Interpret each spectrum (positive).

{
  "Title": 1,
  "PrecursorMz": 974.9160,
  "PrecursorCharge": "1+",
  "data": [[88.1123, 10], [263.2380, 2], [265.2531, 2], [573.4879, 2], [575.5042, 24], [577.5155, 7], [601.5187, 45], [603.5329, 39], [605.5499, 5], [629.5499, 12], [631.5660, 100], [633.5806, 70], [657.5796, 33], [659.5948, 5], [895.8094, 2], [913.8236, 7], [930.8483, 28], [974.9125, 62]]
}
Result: Composition C62H120NO6+; not identified further. Class: Glycerolipids. It comes off at 10.9 min.
Annotated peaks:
- 575.5042: C37H67O4+
- 577.5155: C37H69O4+
- 603.5329: C39H71O4+
- 605.5499: C39H73O4+
- 631.5660: C41H75O4+
- 633.5806: C41H77O4+
- 659.5948: C43H79O4+
- 930.8483: C59H112NO6+
- 974.9125: C62H120NO6+ precursor

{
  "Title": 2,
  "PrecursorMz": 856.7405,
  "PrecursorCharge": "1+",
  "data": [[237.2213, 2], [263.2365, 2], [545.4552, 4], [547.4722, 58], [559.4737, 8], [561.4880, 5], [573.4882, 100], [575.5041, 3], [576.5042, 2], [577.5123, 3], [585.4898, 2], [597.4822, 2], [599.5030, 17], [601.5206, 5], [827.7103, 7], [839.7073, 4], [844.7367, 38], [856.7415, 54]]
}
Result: Composition C54H98NO6+; not identified further. Class: Glycerolipids. It comes off at 9.9 min.
Annotated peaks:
- 547.4722: C35H63O4+
- 559.4737: C36H63O4+
- 561.4880: C36H65O4+
- 573.4882: C37H65O4+
- 599.5030: C39H67O4+
- 601.5206: C39H69O4+
- 827.7103: C53H95O6+
- 856.7415: C54H98NO6+ precursor

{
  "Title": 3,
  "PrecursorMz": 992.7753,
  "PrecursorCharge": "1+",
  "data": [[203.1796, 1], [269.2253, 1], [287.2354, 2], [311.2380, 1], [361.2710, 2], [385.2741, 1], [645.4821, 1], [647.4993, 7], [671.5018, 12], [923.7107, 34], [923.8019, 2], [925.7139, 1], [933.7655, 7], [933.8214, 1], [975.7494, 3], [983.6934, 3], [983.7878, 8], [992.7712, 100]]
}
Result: triacylglycerol; TG 62:14; C65H98O6; [M+NH4]+. It comes off at 9.9 min.
Annotated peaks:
- 287.2354: C20H31O+
- 647.4993: C43H67O4+
- 671.5018: C45H67O4+
- 923.7107: C61H95O6+
- 933.7655: C64H101O4+
- 975.7494: C65H99O6+
- 992.7712: C65H102NO6+ precursor

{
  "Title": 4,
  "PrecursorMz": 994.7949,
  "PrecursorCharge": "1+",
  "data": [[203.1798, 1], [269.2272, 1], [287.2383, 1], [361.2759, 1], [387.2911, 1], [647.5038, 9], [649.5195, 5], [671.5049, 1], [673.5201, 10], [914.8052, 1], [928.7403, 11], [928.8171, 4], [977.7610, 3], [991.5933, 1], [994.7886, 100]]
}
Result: Composition C65H104NO6+; not identified further. It comes off at 10.1 min.
Annotated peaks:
- 203.1798: C15H23+
- 269.2272: C20H29+
- 287.2383: C20H31O+
- 361.2759: C23H37O3+
- 387.2911: C25H39O3+
- 647.5038: C43H67O4+
- 649.5195: C43H69O4+
- 671.5049: C45H67O4+
- 673.5201: C45H69O4+
- 928.7403: C60H98NO6+
- 977.7610: C65H101O6+
- 994.7886: C65H104NO6+ precursor

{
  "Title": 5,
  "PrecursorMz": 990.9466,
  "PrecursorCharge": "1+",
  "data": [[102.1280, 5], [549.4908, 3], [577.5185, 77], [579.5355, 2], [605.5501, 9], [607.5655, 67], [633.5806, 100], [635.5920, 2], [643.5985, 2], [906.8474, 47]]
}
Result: Composition C63H124NO6+; not identified further. It comes off at 11.1 min.
Annotated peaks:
- 577.5185: C37H69O4+
- 605.5501: C39H73O4+
- 607.5655: C39H75O4+
- 633.5806: C41H77O4+
- 906.8474: C57H112NO6+

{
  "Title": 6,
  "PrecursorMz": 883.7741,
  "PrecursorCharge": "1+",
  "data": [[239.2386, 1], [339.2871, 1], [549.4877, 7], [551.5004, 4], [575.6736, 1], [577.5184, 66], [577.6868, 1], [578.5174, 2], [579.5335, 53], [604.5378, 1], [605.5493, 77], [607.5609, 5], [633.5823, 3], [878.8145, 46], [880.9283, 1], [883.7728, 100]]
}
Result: Best ion formula, uncertain: C55H104NaO6+. It comes off at 10.9 min.
Annotated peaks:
- 607.5609: C37H76NaO4+
- 883.7728: C55H104NaO6+ precursor

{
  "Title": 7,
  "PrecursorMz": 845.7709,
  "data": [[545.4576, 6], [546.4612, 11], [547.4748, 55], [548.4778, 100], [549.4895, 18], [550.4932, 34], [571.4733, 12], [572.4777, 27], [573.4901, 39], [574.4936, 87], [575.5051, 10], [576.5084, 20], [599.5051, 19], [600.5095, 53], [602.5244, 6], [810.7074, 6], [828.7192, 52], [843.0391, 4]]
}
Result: Unknown. It comes off at 10.0 min.

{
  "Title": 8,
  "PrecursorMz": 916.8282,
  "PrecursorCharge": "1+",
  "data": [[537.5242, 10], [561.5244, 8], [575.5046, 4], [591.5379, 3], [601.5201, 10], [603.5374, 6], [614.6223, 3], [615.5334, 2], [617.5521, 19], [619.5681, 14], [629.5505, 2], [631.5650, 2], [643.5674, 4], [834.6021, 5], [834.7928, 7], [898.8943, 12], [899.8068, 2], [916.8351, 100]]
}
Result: Composition C58H110NO6+; not identified further. It comes off at 10.9 min.
Annotated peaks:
- 537.5242: C35H69O3+
- 561.5244: C37H69O3+
- 575.5046: C37H67O4+
- 591.5379: C38H71O4+
- 601.5201: C39H69O4+
- 603.5374: C39H71O4+
- 614.6223: C42H80NO+
- 615.5334: C40H71O4+
- 617.5521: C40H73O4+
- 619.5681: C40H75O4+
- 629.5505: C41H73O4+
- 631.5650: C41H75O4+
- 643.5674: C42H75O4+
- 834.7928: C53H104NO5+
- 899.8068: C58H107O6+
- 916.8351: C58H110NO6+ precursor

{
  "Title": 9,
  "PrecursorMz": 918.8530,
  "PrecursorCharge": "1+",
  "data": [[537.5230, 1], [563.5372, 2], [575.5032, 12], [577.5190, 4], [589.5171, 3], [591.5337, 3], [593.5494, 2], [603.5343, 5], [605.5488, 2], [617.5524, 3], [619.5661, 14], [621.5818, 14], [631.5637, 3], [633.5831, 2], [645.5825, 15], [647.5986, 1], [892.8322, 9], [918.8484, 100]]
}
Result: Composition C58H112NO6+; not identified further. It comes off at 11.0 min.
Annotated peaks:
- 537.5230: C35H69O3+
- 563.5372: C37H71O3+
- 575.5032: C37H67O4+
- 577.5190: C37H69O4+
- 589.5171: C38H69O4+
- 591.5337: C38H71O4+
- 593.5494: C38H73O4+
- 603.5343: C39H71O4+
- 605.5488: C39H73O4+
- 617.5524: C40H73O4+
- 619.5661: C40H75O4+
- 621.5818: C40H77O4+
- 631.5637: C41H75O4+
- 633.5831: C41H77O4+
- 645.5825: C42H77O4+
- 647.5986: C42H79O4+
- 892.8322: C56H110NO6+
- 918.8484: C58H112NO6+ precursor

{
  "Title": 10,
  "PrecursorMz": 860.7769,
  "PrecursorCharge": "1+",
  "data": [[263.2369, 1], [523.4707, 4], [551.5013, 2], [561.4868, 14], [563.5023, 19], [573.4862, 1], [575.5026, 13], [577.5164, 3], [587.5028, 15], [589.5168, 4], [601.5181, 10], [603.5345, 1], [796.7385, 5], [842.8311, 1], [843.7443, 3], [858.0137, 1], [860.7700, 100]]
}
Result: Composition C54H102NO6+; not identified further. Class: Glycerolipids. It comes off at 10.4 min.
Annotated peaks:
- 523.4707: C33H63O4+
- 551.5013: C35H67O4+
- 561.4868: C36H65O4+
- 563.5023: C36H67O4+
- 573.4862: C37H65O4+
- 575.5026: C37H67O4+
- 577.5164: C37H69O4+
- 587.5028: C38H67O4+
- 589.5168: C38H69O4+
- 601.5181: C39H69O4+
- 603.5345: C39H71O4+
- 796.7385: C49H98NO6+
- 843.7443: C54H99O6+
- 860.7700: C54H102NO6+ precursor

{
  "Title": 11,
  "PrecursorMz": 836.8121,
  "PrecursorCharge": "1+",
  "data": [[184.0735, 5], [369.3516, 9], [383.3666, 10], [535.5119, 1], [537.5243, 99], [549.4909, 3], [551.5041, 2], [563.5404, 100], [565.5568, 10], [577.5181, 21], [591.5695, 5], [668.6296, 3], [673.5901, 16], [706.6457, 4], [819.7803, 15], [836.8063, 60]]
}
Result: Best ion formula, uncertain: C53H106NO5+. It comes off at 11.0 min.
Annotated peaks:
- 369.3516: C27H45+
- 383.3666: C28H47+
- 537.5243: C35H69O3+
- 563.5404: C37H71O3+
- 565.5568: C37H73O3+
- 591.5695: C39H75O3+
- 819.7803: C53H103O5+
- 836.8063: C53H106NO5+ precursor

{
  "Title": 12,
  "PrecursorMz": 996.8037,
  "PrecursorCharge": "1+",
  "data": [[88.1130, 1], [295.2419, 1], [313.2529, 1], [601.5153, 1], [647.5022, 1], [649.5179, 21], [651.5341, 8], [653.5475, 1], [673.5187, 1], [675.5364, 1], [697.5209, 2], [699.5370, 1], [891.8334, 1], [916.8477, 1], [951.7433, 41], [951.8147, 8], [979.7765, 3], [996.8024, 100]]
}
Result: triacylglycerol; TG 62:12; C65H102O6; [M+NH4]+. It comes off at 10.2 min.
Annotated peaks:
- 649.5179: C43H69O4+
- 651.5341: C43H71O4+
- 951.7433: C63H99O6+
- 979.7765: C65H103O6+
- 996.8024: C65H106NO6+ precursor

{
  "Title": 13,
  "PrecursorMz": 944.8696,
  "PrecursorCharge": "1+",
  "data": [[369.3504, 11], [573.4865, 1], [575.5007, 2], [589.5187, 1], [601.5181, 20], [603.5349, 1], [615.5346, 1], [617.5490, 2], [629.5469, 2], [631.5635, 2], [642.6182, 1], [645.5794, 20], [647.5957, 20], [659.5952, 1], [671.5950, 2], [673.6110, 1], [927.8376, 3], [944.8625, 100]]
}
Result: [M+NH4]+ of TG 57:3, C60H110O6 (rule-based lipid annotation). It comes off at 11.1 min.
Annotated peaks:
- 369.3504: C27H45+
- 573.4865: C37H65O4+
- 575.5007: C37H67O4+
- 589.5187: C38H69O4+
- 601.5181: C39H69O4+
- 603.5349: C39H71O4+
- 615.5346: C40H71O4+
- 617.5490: C40H73O4+
- 629.5469: C41H73O4+
- 631.5635: C41H75O4+
- 642.6182: C43H80NO2+
- 645.5794: C42H77O4+
- 647.5957: C42H79O4+
- 659.5952: C43H79O4+
- 671.5950: C44H79O4+
- 673.6110: C44H81O4+
- 927.8376: C60H111O6+
- 944.8625: C60H114NO6+ precursor

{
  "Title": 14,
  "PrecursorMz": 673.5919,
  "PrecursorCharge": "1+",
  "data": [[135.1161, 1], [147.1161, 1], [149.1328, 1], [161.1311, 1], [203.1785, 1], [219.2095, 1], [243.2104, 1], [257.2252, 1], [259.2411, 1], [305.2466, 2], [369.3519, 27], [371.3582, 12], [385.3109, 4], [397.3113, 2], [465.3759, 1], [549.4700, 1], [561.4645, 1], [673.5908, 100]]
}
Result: Lipid CE 20:4 (C47H76O2, [M+H]+); chains and positions are not fixed. It comes off at 10.6 min.
Annotated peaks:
- 135.1161: C10H15+
- 147.1161: C11H15+
- 243.2104: C18H27+
- 259.2411: C19H31+
- 305.2466: C20H33O2+
- 369.3519: C27H45+
- 385.3109: C26H41O2+
- 397.3113: C27H41O2+
- 465.3759: C32H49O2+
- 673.5908: C47H77O2+ precursor

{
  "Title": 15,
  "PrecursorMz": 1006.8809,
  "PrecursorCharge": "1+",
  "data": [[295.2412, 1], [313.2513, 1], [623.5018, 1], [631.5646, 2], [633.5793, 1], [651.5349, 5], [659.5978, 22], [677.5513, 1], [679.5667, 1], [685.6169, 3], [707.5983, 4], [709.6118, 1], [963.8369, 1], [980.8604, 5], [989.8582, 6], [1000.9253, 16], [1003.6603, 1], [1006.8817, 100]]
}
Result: Composition C65H116NO6+; not identified further. It comes off at 10.9 min.
Annotated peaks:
- 313.2513: C22H33O+
- 631.5646: C41H75O4+
- 633.5793: C41H77O4+
- 651.5349: C43H71O4+
- 659.5978: C43H79O4+
- 679.5667: C45H75O4+
- 685.6169: C45H81O4+
- 707.5983: C47H79O4+
- 709.6118: C47H81O4+
- 980.8604: C63H114NO6+
- 989.8582: C65H113O6+
- 1006.8817: C65H116NO6+ precursor

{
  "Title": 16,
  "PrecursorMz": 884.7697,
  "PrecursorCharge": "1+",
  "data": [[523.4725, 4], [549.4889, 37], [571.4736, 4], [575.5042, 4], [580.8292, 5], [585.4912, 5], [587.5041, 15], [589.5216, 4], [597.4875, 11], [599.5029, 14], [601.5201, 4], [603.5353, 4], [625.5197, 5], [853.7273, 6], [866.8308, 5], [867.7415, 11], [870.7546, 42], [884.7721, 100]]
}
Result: Composition C56H102NO6+; not identified further. It comes off at 10.2 min.
Annotated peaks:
- 523.4725: C33H63O4+
- 549.4889: C35H65O4+
- 571.4736: C37H63O4+
- 575.5042: C37H67O4+
- 585.4912: C38H65O4+
- 587.5041: C38H67O4+
- 589.5216: C38H69O4+
- 597.4875: C39H65O4+
- 599.5029: C39H67O4+
- 601.5201: C39H69O4+
- 603.5353: C39H71O4+
- 625.5197: C41H69O4+
- 853.7273: C55H97O6+
- 867.7415: C56H99O6+
- 870.7546: C55H100NO6+
- 884.7721: C56H102NO6+ precursor

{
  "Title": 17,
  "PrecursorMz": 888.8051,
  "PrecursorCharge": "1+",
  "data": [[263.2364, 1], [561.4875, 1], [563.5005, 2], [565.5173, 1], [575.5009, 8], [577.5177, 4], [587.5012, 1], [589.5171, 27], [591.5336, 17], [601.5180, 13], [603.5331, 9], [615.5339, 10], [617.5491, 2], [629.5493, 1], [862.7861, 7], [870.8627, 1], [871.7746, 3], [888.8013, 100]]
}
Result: Composition C56H106NO6+; not identified further. Class: Glycerolipids. It comes off at 10.6 min.
Annotated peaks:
- 563.5005: C36H67O4+
- 575.5009: C37H67O4+
- 577.5177: C37H69O4+
- 589.5171: C38H69O4+
- 591.5336: C38H71O4+
- 601.5180: C39H69O4+
- 603.5331: C39H71O4+
- 615.5339: C40H71O4+
- 617.5491: C40H73O4+
- 862.7861: C54H104NO6+
- 871.7746: C56H103O6+
- 888.8013: C56H106NO6+ precursor

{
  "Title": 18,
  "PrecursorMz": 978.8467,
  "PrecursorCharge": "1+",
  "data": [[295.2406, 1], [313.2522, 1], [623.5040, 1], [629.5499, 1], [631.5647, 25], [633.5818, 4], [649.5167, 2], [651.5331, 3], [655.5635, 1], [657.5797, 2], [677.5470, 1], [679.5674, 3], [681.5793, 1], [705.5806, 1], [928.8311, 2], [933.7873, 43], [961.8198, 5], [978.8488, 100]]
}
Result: Level 3: TG 60:7 | C63H108O6 | [M+NH4]+. It comes off at 10.8 min.
Annotated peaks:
- 631.5647: C41H75O4+
- 633.5818: C41H77O4+
- 649.5167: C43H69O4+
- 651.5331: C43H71O4+
- 679.5674: C45H75O4+
- 933.7873: C61H105O6+
- 961.8198: C63H109O6+
- 978.8488: C63H112NO6+ precursor

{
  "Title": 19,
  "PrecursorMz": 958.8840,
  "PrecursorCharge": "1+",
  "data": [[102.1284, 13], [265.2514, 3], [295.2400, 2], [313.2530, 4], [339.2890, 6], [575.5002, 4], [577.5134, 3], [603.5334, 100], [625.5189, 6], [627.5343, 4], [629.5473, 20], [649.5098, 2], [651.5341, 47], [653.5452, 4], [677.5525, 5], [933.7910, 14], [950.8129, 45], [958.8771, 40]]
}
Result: Best ion formula, uncertain: C61H116NO6+. It comes off at 10.5 min.
Annotated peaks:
- 339.2890: C21H39O3+
- 603.5334: C39H71O4+
- 629.5473: C41H73O4+
- 958.8771: C61H116NO6+ precursor

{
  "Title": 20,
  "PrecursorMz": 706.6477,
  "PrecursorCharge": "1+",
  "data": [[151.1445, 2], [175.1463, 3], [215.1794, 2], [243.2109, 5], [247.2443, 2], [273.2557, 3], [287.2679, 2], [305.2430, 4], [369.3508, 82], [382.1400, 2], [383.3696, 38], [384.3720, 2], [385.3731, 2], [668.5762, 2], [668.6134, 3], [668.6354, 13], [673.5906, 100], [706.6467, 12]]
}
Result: Fragments are those of a cholesteryl ester. Mass fits CE 21:3, C48H80O2, as [M+NH4]+. It comes off at 11.0 min.
Annotated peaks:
- 243.2109: C18H27+
- 369.3508: C27H45+
- 383.3696: C28H47+
- 668.6354: C45H82NO2+
- 706.6467: C48H84NO2+ precursor

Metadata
Sample origin: Mus musculus
Time: 10 months
Material: plasma
Treatment: maternal control diet plus BPA
Data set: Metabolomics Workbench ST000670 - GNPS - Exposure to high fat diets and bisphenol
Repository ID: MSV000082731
